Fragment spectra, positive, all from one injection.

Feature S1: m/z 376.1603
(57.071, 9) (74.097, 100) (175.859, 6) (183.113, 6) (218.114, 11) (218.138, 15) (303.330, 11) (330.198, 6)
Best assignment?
Unassigned. Retention time: 1.2 min.

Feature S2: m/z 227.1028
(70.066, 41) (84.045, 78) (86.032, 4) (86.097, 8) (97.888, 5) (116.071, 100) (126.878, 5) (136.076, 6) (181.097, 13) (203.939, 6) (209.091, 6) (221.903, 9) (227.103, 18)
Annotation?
Neutral formula C10H14N2O4 ([M+H]+); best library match PyroGlu-Pro, SMILES O=C1CCC(C(=O)N2CCCC2C(=O)O)N1. Belongs to Organic acids and derivatives / Carboxylic acids and derivatives. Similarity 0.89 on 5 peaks. Retention time: 1.3 min.
Peaks:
  m/z 70.066 C4H8N+ pyrrolinium (proline/pyrrolidine immonium)
  m/z 84.045 C4H6NO+ (*C1CCC(=O)N1)
  m/z 116.071 C5H10NO2+
  m/z 181.097 C9H13N2O2+ loss of CH2O2
  m/z 227.103 C10H15N2O4+ precursor

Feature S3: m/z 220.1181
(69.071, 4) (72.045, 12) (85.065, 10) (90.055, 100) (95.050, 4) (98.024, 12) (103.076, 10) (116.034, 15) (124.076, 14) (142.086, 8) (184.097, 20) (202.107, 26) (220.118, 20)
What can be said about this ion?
C9H17NO5, seen as [M+H]+. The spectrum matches pantothenic acid, CC(C)(CO)C(O)C(=O)NCCC(=O)O (MSI level 2). Compound class: Organic oxygen compounds > Organooxygen compounds. Retention time: 1.4 min.
Peaks:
  m/z 69.071 C5H9+
  m/z 72.045 C3H6NO+
  m/z 85.065 C5H9O+
  m/z 90.055 C3H8NO2+
  m/z 95.050 C6H7O+
  m/z 98.024 C4H4NO2+
  m/z 103.076 C5H11O2+ (*C(O)C(C)(C)CO)
  m/z 116.034 C4H6NO3+ (*C(=O)NCCC(=O)O)
  m/z 124.076 C7H10NO+ loss of C2H8O4
  m/z 142.086 C7H12NO2+ loss of C2H6O3
  m/z 184.097 C9H14NO3+ loss of 2 H2O
  m/z 202.107 C9H16NO4+ loss of H2O
  m/z 220.118 C9H18NO5+ precursor

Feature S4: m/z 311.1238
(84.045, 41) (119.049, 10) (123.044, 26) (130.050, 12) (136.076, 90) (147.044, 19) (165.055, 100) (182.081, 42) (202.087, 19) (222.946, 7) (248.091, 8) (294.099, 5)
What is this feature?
Neutral formula C14H18N2O6 ([M+H]+); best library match Glutamyltyrosine, SMILES NC(CCC(O)=NC(Cc1ccc(O)cc1)C(=O)O)C(=O)O. Class: Organic acids and derivatives / Carboxylic acids and derivatives. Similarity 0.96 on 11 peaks. Retention time: 1.4 min.
Peaks:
  m/z 84.045 C4H6NO+
  m/z 119.049 C8H7O+
  m/z 123.044 C7H7O2+
  m/z 130.050 C5H8NO3+
  m/z 136.076 C8H10NO+ tyrosine immonium
  m/z 147.044 C9H7O2+
  m/z 165.055 C9H9O3+ (*C(Cc1ccc(O)cc1)C(=O)O)
  m/z 182.081 C9H12NO3+
  m/z 202.087 C12H12NO2+
  m/z 248.091 C13H14NO4+ loss of CH5NO2
  m/z 294.099 C14H16NO6+ loss of NH3

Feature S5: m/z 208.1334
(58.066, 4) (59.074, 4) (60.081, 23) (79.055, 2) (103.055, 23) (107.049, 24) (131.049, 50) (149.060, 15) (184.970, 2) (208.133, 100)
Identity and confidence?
The ion is C12H18NO2+. Retention time: 1.5 min.
Peaks:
  m/z 58.066 C3H8N+
  m/z 60.081 C3H10N+
  m/z 79.055 C6H7+
  m/z 103.055 C8H7+
  m/z 107.049 C7H7O+
  m/z 131.049 C9H7O+ loss of C3H11NO
  m/z 149.060 C9H9O2+ loss of C3H9N
  m/z 208.133 C12H18NO2+ precursor

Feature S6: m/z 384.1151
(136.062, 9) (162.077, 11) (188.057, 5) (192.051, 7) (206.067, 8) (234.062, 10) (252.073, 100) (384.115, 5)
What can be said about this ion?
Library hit: S-N6-succinyladenosine; C14H17N5O8; [M+H]+; O=C(O)CC(Nc1ncnc2c1ncn2C1OC(CO)C(O)C1O)C(=O)O. Class: Nucleosides, nucleotides, and analogues > Purine nucleosides. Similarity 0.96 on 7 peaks. Retention time: 1.6 min.
Peaks:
  m/z 136.062 C5H6N5+ protonated adenine
  m/z 234.062 C8H12NO7+
  m/z 384.115 C14H18N5O8+ precursor

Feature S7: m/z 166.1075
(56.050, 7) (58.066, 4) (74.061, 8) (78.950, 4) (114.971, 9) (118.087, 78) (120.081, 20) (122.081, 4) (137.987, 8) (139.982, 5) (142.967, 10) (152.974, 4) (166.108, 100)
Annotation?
The ion is C6H16NO4+. Retention time: 1.7 min.
Structure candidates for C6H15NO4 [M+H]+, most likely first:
  0.45 2-hydroxy-N,N-bis(2-hydroxyethyl)ethanamine oxide, [O-][N+](CCO)(CCO)CCO
  0.55 not listed
Peaks:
  m/z 56.050 C3H6N+
  m/z 58.066 C3H8N+
  m/z 74.061 C3H8NO+ loss of C3H8O3
  m/z 118.087 C5H12NO2+ loss of CH4O2
  m/z 122.081 C4H12NO3+ loss of C2H4O
  m/z 166.108 C6H16NO4+ precursor

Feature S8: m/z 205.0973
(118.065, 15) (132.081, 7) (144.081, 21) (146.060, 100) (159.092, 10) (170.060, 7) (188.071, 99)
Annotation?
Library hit: Tryptophan; C11H12N2O2; [M+H]+; NC(Cc1c[nH]c2ccccc12)C(=O)O. Could also be O=C(O)CNCc1c[nH]c2ccccc12. Compound class: Organoheterocyclic compounds / Indoles and derivatives. Retention time: 1.7 min.
Peaks:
  m/z 118.065 C8H8N+ loss of C3H5NO2
  m/z 132.081 C9H10N+ loss of C2H3NO2
  m/z 144.081 C10H10N+ loss of CH3NO2
  m/z 146.060 C9H8NO+ loss of C2H5NO
  m/z 159.092 C10H11N2+ loss of CH2O2
  m/z 170.060 C11H8NO+ loss of H2O + NH3
  m/z 188.071 C11H10NO2+ loss of NH3

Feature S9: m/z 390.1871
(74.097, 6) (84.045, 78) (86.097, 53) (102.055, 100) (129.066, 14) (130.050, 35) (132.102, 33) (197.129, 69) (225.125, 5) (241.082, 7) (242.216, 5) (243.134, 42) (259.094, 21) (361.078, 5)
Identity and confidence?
C16H28N3O8+; most likely C16H27N3O8 as [M+H]+. No structure assigned. Retention time: 1.8 min.
Peaks:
  m/z 74.097 C4H12N+
  m/z 84.045 C4H6NO+
  m/z 86.097 C5H12N+
  m/z 102.055 C4H8NO2+
  m/z 129.066 C5H9N2O2+
  m/z 130.050 C5H8NO3+
  m/z 132.102 C6H14NO2+
  m/z 197.129 C10H17N2O2+
  m/z 225.125 C11H17N2O3+
  m/z 241.082 C10H13N2O5+
  m/z 243.134 C11H19N2O4+
  m/z 259.094 C10H15N2O6+

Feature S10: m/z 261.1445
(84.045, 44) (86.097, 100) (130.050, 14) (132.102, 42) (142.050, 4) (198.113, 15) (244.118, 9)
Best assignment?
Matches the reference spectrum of gamma-Glutamylleucine. Formula C11H20N2O5, ion [M+H]+, structure CC(C)CC(NC(=O)CCC(N)C(=O)O)C(=O)O. Isomers are not excluded. Class: Organic acids and derivatives > Carboxylic acids and derivatives. Retention time: 1.9 min.
Peaks:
  m/z 84.045 C4H6NO+
  m/z 86.097 C5H12N+
  m/z 130.050 C5H8NO3+
  m/z 132.102 C6H14NO2+
  m/z 142.050 C6H8NO3+
  m/z 198.113 C10H16NO3+ loss of CH5NO2
  m/z 244.118 C11H18NO5+ loss of NH3

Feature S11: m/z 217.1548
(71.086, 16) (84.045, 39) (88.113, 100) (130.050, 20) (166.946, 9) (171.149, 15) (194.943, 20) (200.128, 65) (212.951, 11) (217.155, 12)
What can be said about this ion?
C10H21N2O3+; most likely C10H20N2O3 as [M+H]+. No structure assigned. Likely class: Carboxylic acids and derivatives. Retention time: 2.2 min.
Structure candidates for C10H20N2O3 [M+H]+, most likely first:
  0.16 2-amino-5-oxo-5-(pentylamino)pentanoic acid, CCCCCNC(=O)CCC(N)C(=O)O
  0.04 CC(C)CCNC(=O)CCC(N)C(=O)O (in silico)
  0.03 2-amino-5-(2-methylbutylamino)-5-oxopentanoic acid, CCC(C)CNC(=O)CCC(N)C(=O)O (in silico)
  0.77 not listed
Peaks:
  m/z 71.086 C5H11+
  m/z 84.045 C4H6NO+
  m/z 88.113 C5H14N+
  m/z 130.050 C5H8NO3+ loss of C5H13N
  m/z 171.149 C9H19N2O+ loss of CH2O2
  m/z 200.128 C10H18NO3+ loss of NH3
  m/z 217.155 C10H21N2O3+ precursor

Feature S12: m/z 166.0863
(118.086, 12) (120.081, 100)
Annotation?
The ion is C9H12NO2+. Likely class: Carboxylic acids and derivatives. Retention time: 2.2 min.
Peaks:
  m/z 120.081 C8H10N+ loss of CH2O2

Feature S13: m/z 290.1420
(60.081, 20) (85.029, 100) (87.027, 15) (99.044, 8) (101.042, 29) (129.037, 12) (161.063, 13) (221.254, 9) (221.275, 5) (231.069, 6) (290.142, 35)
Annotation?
The ion is C13H24NO4S+. Likely class: Fatty Acyls. Retention time: 2.2 min.
Structure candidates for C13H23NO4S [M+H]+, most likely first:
  0.14 C[N+](C)(C)CC(CC(=O)[O-])OC(=O)CC1(CS)CC1 (in silico)
  0.08 CC(=S)C(C)CC(=O)OC(CC(=O)[O-])C[N+](C)(C)C
  0.78 not listed
Peaks:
  m/z 60.081 C3H10N+
  m/z 85.029 C4H5O2+
  m/z 87.027 C4H7S+
  m/z 99.044 C5H7O2+
  m/z 101.042 C5H9S+
  m/z 129.037 C6H9OS+
  m/z 161.063 C7H13O2S+
  m/z 231.069 C10H15O4S+ loss of C3H9N
  m/z 290.142 C13H24NO4S+ precursor

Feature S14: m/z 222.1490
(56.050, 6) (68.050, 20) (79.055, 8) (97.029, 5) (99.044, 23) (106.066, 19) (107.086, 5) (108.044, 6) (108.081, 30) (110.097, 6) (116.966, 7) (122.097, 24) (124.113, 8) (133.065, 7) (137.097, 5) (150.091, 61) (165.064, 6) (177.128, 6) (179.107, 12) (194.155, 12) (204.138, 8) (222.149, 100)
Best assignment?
The ion is C13H20NO2+. Retention time: 2.3 min.
Peaks:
  m/z 56.050 C3H6N+
  m/z 68.050 C4H6N+
  m/z 79.055 C6H7+
  m/z 97.029 C5H5O2+
  m/z 99.044 C5H7O2+
  m/z 106.066 C7H8N+
  m/z 107.086 C8H11+
  m/z 108.044 C6H6NO+
  m/z 108.081 C7H10N+
  m/z 110.097 C7H12N+
  m/z 122.097 C8H12N+
  m/z 124.113 C8H14N+ loss of C5H6O2
  m/z 133.065 C9H9O+ loss of C4H11NO
  m/z 137.097 C9H13O+ loss of C4H7NO
  m/z 150.091 C9H12NO+ loss of C4H8O
  m/z 177.128 C12H17O+ loss of CH3NO
  m/z 179.107 C11H15O2+ loss of C2H5N
  m/z 194.155 C12H20NO+ loss of CO
  m/z 204.138 C13H18NO+ loss of H2O
  m/z 222.149 C13H20NO2+ precursor

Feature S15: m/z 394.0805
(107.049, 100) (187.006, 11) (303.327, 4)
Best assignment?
Not annotated. Retention time: 2.5 min.

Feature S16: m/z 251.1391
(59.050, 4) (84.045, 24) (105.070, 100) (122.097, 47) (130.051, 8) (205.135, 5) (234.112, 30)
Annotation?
C13H19N2O3+; most likely C13H18N2O3 as [M+H]+. No structure assigned. Likely class: Carboxylic acids and derivatives. Retention time: 2.6 min.
Structure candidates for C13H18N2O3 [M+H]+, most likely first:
  0.23 2-amino-5-oxo-5-(2-phenylethylamino)pentanoic acid, NC(CCC(=O)NCCc1ccccc1)C(=O)O (in silico)
  0.77 not listed
Peaks:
  m/z 59.050 C3H7O+
  m/z 84.045 C4H6NO+
  m/z 105.070 C8H9+
  m/z 122.097 C8H12N+
  m/z 130.051 C5H8NO3+
  m/z 205.135 C12H17N2O+ loss of CH2O2

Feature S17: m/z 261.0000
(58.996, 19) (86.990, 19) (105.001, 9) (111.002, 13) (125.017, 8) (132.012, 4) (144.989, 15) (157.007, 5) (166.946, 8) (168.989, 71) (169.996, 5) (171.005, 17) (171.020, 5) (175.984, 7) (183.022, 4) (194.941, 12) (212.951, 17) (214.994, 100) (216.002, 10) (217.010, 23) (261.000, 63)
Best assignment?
Best formula C8H8N2O4S2 as [M+H]+; not identified further. Retention time: 2.6 min.
Peaks:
  m/z 58.996 C2H3S+
  m/z 86.990 C3H3OS+
  m/z 105.001 C3H5O2S+
  m/z 111.002 C4H3N2S+
  m/z 125.017 C5H5N2S+
  m/z 132.012 C4H6NO2S+
  m/z 144.989 C4H5N2S2+
  m/z 157.007 C5H5N2O2S+
  m/z 168.989 C6H5N2S2+ loss of C2H4O4
  m/z 171.005 C6H7N2S2+ loss of C2H2O4
  m/z 175.984 C5H6NO2S2+ loss of C3H3NO2
  m/z 183.022 C7H7N2O2S+ loss of CH2O2S
  m/z 214.994 C7H7N2O2S2+ loss of CH2O2
  m/z 217.010 C7H9N2O2S2+ loss of CO2
  m/z 261.000 C8H9N2O4S2+ precursor

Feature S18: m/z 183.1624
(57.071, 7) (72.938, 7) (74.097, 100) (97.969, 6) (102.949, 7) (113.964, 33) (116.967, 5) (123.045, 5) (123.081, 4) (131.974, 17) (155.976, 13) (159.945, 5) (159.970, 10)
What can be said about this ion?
No annotation. Retention time: 2.7 min.

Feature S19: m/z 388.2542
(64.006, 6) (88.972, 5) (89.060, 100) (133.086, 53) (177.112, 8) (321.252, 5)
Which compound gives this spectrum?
Octaethylene glycol, OCCOCCOCCOCCOCCOCCOCCOCCO; C16H34O9, [M+NH4]+. No standard was run. Likely class: Organooxygen compounds. Retention time: 2.7 min.
Structure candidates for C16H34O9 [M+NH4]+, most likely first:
  0.91 Octaethylene glycol, OCCOCCOCCOCCOCCOCCOCCOCCO
  0.09 not listed
Peaks:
  m/z 89.060 C4H9O2+ (*CCOCCO)
  m/z 133.086 C6H13O3+ (*CCOCCOCCO)
  m/z 177.112 C8H17O4+ (*CCOCCOCCOCCO)

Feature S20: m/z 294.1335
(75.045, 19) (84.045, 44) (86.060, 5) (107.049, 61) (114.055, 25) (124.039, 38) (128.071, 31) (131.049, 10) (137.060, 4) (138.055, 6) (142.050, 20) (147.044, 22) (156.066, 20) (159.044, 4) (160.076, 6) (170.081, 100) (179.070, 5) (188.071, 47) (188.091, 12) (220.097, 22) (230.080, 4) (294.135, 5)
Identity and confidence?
The ion is C15H20NO5+. Retention time: 2.8 min.
Peaks:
  m/z 75.045 C3H7O2+
  m/z 84.045 C4H6NO+
  m/z 86.060 C4H8NO+
  m/z 107.049 C7H7O+
  m/z 114.055 C5H8NO2+
  m/z 124.039 C6H6NO2+
  m/z 128.071 C6H10NO2+
  m/z 131.049 C9H7O+
  m/z 137.060 C8H9O2+
  m/z 138.055 C7H8NO2+
  m/z 142.050 C6H8NO3+
  m/z 147.044 C9H7O2+
  m/z 156.066 C7H10NO3+
  m/z 159.044 C10H7O2+
  m/z 160.076 C10H10NO+
  m/z 170.081 C8H12NO3+
  m/z 188.071 C11H10NO2+
  m/z 188.091 C8H14NO4+
  m/z 220.097 C12H14NO3+ loss of C3H6O2
  m/z 294.135 C15H20NO5+ precursor

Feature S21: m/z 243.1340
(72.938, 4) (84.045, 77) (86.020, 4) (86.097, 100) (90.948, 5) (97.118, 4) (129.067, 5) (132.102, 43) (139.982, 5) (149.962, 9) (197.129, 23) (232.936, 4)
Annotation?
The ion is C11H19N2O4+. Likely class: Carboxylic acids and derivatives. Retention time: 2.9 min.
Peaks:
  m/z 84.045 C4H6NO+
  m/z 86.097 C5H12N+
  m/z 129.067 C5H9N2O2+
  m/z 132.102 C6H14NO2+
  m/z 197.129 C10H17N2O2+ loss of CH2O2

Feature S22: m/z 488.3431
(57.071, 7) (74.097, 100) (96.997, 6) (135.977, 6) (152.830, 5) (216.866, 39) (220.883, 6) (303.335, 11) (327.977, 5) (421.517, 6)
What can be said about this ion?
No annotation. Retention time: 3.0 min.

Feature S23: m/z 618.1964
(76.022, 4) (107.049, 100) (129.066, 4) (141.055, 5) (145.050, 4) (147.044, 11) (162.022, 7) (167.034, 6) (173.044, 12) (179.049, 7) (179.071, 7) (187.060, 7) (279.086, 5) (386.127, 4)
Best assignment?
Not annotated. Retention time: 3.1 min.

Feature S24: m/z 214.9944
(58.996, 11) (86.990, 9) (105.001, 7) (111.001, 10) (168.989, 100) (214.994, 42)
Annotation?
C7H7N2O2S2+; most likely C7H6N2O2S2 as [M+H]+. No structure assigned. Likely class: Carboxylic acids and derivatives. Retention time: 3.2 min.
Structure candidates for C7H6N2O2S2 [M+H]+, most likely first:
  0.28 O=C(O)C1CSC(c2nccs2)=N1
  0.19 O=C(O)C1CSC(c2cscn2)=N1
  0.53 not listed
Peaks:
  m/z 58.996 C2H3S+
  m/z 86.990 C3H3OS+
  m/z 105.001 C3H5O2S+
  m/z 111.001 C4H3N2S+
  m/z 168.989 C6H5N2S2+ loss of CH2O2
  m/z 214.994 C7H7N2O2S2+ precursor

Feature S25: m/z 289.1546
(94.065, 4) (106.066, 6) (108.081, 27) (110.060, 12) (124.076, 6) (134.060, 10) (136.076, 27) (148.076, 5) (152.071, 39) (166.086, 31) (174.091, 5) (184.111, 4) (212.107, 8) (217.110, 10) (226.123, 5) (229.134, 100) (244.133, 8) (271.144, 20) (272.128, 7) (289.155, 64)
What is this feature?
The ion is C16H21N2O3+. Retention time: 3.2 min.
Peaks:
  m/z 94.065 C6H8N+
  m/z 106.066 C7H8N+
  m/z 108.081 C7H10N+
  m/z 110.060 C6H8NO+
  m/z 124.076 C7H10NO+
  m/z 134.060 C8H8NO+
  m/z 136.076 C8H10NO+
  m/z 148.076 C9H10NO+
  m/z 152.071 C8H10NO2+
  m/z 166.086 C9H12NO2+
  m/z 174.091 C11H12NO+
  m/z 212.107 C14H14NO+ loss of C2H7NO2
  m/z 226.123 C15H16NO+ loss of CH5NO2
  m/z 229.134 C14H17N2O+ loss of C2H4O2
  m/z 244.133 C15H18NO2+ loss of CH3NO
  m/z 272.128 C16H18NO3+ loss of NH3
  m/z 289.155 C16H21N2O3+ precursor

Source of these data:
Source given for the study: environmental samples
Instrument: Q Exactive HF
Preparation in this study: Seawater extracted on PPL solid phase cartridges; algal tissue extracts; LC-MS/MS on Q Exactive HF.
Material: algal tissue extract
Setting: kelp forest site 1
Dataset: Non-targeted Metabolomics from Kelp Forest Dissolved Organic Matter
